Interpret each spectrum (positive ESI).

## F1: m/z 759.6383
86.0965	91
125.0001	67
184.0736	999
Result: Fragments: 184.0736 C5H15NO4P+, 125.0001 C2H6O4P+, 86.0965 C5H12N+. [M+H]+ of SM 38:1;O2, C43H87N2O6P (rule-based lipid annotation). It comes off at 19.0 min. Energy setting: 32.

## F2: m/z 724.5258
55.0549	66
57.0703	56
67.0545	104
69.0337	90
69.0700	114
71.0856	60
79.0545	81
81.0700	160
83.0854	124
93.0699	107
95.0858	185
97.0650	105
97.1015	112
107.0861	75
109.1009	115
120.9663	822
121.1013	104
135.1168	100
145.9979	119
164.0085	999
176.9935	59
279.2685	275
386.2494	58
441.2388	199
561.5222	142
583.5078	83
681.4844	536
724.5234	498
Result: Assigned ions: 681.4844 C37H71NaO7P+, 441.2388 C21H39NaO6P+, 279.2685 C19H35O+, 164.0085 C2H8NNaO4P+, 95.0858 C7H11+, 81.0700 C6H9+. Likely formula C39H76NO7P ([M+Na]+, ion C39H76NNaO7P+). Likely class: Glycerophospholipids. It comes off at 19.0 min. Energy setting: 32.

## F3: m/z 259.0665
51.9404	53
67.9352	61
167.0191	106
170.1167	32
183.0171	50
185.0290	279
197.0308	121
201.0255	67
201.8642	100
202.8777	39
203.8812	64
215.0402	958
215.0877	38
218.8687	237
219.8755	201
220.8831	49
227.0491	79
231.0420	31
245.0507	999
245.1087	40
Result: Unknown. It comes off at 19.0 min. Energy setting: 32.

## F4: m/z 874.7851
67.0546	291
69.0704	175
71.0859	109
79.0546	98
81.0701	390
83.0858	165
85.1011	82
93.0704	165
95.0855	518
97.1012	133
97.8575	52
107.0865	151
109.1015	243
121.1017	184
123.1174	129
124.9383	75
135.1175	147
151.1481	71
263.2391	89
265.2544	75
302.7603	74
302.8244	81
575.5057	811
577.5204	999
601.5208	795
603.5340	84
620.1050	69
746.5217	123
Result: Peaks explained: 601.5208 C39H69O4+, 577.5204 C37H69O4+, 575.5057 C37H67O4+, 95.0855 C7H11+, 81.0701 C6H9+, 67.0546 C5H7+. triacylglycerol; TG 52:3; C55H100O6; [M+NH4]+. Sum composition; the individual chains are not resolved. It comes off at 19.0 min. Energy setting: 32.

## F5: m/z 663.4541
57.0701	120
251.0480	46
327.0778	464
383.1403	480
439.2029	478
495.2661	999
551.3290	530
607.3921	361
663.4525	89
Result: Main product ions: 551.3290 C34H48O4P+, 495.2661 C30H40O4P+, 383.1403 C22H24O4P+. Composition C42H64O4P+; not identified further. It comes off at 19.1 min. Energy setting: 32.

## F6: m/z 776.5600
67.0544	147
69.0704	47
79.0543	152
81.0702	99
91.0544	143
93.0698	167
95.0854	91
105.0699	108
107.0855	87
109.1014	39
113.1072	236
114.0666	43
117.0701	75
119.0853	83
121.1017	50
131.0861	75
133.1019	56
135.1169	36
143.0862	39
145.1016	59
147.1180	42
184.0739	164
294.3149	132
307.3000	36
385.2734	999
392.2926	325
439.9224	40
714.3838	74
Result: Composition C45H79NO7P+; not identified further. It comes off at 19.1 min. Energy setting: 32.

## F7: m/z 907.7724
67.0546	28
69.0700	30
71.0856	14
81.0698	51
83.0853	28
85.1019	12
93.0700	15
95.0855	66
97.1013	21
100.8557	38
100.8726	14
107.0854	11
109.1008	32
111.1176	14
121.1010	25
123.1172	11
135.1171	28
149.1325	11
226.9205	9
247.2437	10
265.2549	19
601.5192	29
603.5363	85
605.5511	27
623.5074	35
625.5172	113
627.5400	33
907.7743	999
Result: Likely formula C57H104O6 ([M+Na]+, ion C57H104NaO6+). Likely class: Glycerolipids. It comes off at 19.0 min. Energy setting: 32.

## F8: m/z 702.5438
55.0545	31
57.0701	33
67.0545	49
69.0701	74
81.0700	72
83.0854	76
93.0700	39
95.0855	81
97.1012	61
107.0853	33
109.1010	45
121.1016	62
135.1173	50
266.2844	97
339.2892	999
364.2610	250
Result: Fragment formulas: 364.2610 C18H39NO4P+, 339.2892 C21H39O3+, 266.2844 C18H36N+. Composition C39H77NO7P+; not identified further. It comes off at 19.0 min. Energy setting: 32.

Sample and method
Sample origin: Homo sapiens
MS platform: Thermo Q Exactive HF-X Orbitrap
Clinical group: normal semen quality
Material: seminal plasma
Birth outcome: Not-live birth
Run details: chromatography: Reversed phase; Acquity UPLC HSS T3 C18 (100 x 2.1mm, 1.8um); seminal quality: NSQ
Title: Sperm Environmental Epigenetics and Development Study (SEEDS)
